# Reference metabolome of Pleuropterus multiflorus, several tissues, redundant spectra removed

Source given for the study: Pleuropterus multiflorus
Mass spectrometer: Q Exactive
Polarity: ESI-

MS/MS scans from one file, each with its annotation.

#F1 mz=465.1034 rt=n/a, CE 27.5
strong (>30%): 182.0221 [C8H6O5-•] 183.0298 [C8H7O5-] 345.0824 [C14H17O10- (loss of C7H4O2)]
medium (5-30%): 93.0346 [C6H5O-] 137.0244 [C7H5O3-] 153.0195 [C7H5O4-] 165.0193 [C8H5O4-] 181.0144 [C8H5O5-] 327.0720 [C14H15O9- (loss of C7H6O3)] 346.0855
Assignment: C21H21O12-; most likely C21H22O12 as [M-H]-. No structure assigned.

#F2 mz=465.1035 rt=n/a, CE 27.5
strong (>30%): 125.0244 [C6H5O3-] 285.0403 [C15H9O6- (loss of C6H12O6)] 303.0504 [C15H11O7- (loss of C6H10O5)]
medium (5-30%): 57.0345 [C3H5O-] 107.0139 109.0295 [C6H5O2-] 141.0193 149.0242 [C8H5O3-] 151.0037 153.0193 [C7H5O4-] 175.0394 177.0190 [C9H5O4-] 178.9984 181.0145 [C8H5O5-] 217.0504 [C12H9O4-] 241.0503 [C14H9O4-] 275.0562 [C14H11O6- (loss of C7H10O6)] 299.0551 341.0516 [C14H13O10- (loss of C7H8O2)] 343.0656
weak (<5%): 199.0401 [C12H7O3-] 304.0532
Assignment: [M-H]-, C21H22O12, O=C1c2c(O)cc(OC3OC(CO)C(O)C(O)C3O)cc2OC(c2ccc(O)c(O)c2)C1O, Taxifolin 7-glucoside [level 2] Isomers are not excluded.

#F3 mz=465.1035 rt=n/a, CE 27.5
strong (>30%): 125.0245 [C6H5O3-] 285.0405 [C15H9O6- (loss of C6H12O6)] 303.0505 [C15H11O7- (loss of C6H10O5)]
medium (5-30%): 57.0345 [C3H5O-] 61.9882 83.0138 [C4H3O2-] 109.0295 [C6H5O2-] 140.0114 141.0193 149.0242 [C8H5O3-] 151.0037 153.0194 [C7H5O4-] 161.0607 163.0033 175.0399 [C10H7O3-] 177.0192 [C9H5O4-] 178.9985 199.0402 [C12H7O3-] 217.0508 [C12H9O4-] 241.0507 [C14H9O4-] 275.0564 [C14H11O6- (loss of C7H10O6)] 304.0547
Assignment: Level 2: Taxifolin 7-glucoside | C21H22O12 | [M-H]- | O1c2cc(OC3OC(CO)C(O)C(O)C3O)cc(O)c2C(=O)C(O)C1c1ccc(O)c(O)c1 A positional isomer or stereoisomer could give the same spectrum.

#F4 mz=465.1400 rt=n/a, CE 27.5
strong (>30%): 140.0115 [C6H4O4-•] 141.0194 [C6H5O4-] 161.0608 [C10H9O2-] 303.0779
medium (5-30%): 111.0089 [C5H3O3-] 123.0088 125.0245 [C6H5O3-] 139.0037 151.0035 165.0194 [C8H5O4-] 208.0377 209.0453 [C10H9O5-] 217.0506 [C12H9O4-] 245.0453 [C13H9O5-] 302.0793 371.0987 [C16H19O10- (loss of C6H6O)]
weak (<5%): 99.0087 [C4H3O3-] 152.0114 153.0192 [C7H5O4-] 191.0345 285.0403 [C15H9O6- (loss of C7H16O5)] 437.1187
Assignment: C22H25O11-; most likely C22H26O11 as [M-H]-. No structure assigned.

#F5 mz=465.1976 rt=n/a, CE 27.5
strong (>30%): 88.9880 [C2HO4-]
medium (5-30%): 60.9930 [CHO3-] 89.0244 [C3H5O3-]
weak (<5%): 59.0137 [C2H3O2-] 211.1335 [C12H19O3-]
Assignment: Level 4: C20H33O12-.

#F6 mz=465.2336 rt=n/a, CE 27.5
strong (>30%): 59.0138 [C2H3O2-]
medium (5-30%): 71.0138 [C3H3O2-] 89.0244 [C3H5O3-]
weak (<5%): 101.0244 119.0350 [C4H7O4-] 179.0560 [C6H11O6-] 405.2123 [C19H33O9- (loss of C2H4O2)]
Assignment: The ion is C21H37O11-.

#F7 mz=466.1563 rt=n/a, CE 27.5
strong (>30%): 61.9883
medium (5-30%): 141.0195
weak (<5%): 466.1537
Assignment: Unknown.

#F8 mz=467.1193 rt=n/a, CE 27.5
strong (>30%): 125.0245 [C6H5O3-] 167.0349 [C8H7O4-] 305.0665 [C15H13O7- (loss of C6H10O5)] 467.1184 [C21H23O12- precursor]
medium (5-30%): 57.0345 [C3H5O-] 61.9883 83.0139 [C4H3O2-] 109.0296 [C6H5O2-] 123.0088 137.0244 [C7H5O3-] 139.0401 [C7H7O3-] 161.0244 [C9H5O3-] 164.0118 165.0193 [C8H5O4-] 177.0197 [C9H5O4-] 179.0349 [C9H7O4-] 219.0659 [C12H11O4-] 221.0454 [C11H9O5-] 261.0765 [C14H13O5-] 287.0539
weak (<5%): 177.0558 [C10H9O3-] 306.0694
Assignment: C21H23O12-; most likely C21H24O12 as [M-H]-. No structure assigned. Likely class: Flavonoids.

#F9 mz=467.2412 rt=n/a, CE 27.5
strong (>30%): 78.9590 [O3P-] 152.9957 [C3H6O5P-] 239.2013 [C15H27O2-] 245.0428 [C6H14O8P-] 467.2407 [C21H40O9P- precursor]
medium (5-30%): 171.0065 [C3H8O6P-]
weak (<5%): 96.9699 227.0330 240.2046 246.0466
Assignment: lysophosphatidylglycerol; LPG 15:1; C21H41O9P; [M-H]-. The chain is known only by its carbons and double bonds.

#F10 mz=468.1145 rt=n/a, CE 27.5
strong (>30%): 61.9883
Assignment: Formula only (level 4): ion C20H22NO12-; adduct uncertain.

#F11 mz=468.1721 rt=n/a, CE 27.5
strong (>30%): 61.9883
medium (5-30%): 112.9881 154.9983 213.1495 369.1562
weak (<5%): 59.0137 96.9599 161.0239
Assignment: Unknown.

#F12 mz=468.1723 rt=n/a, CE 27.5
strong (>30%): 61.9883
medium (5-30%): 112.9881 [C4HO4-] 213.1494 [C12H21O3-]
weak (<5%): 154.9984 369.1548
Assignment: The ion is best explained as C18H30NO13-.
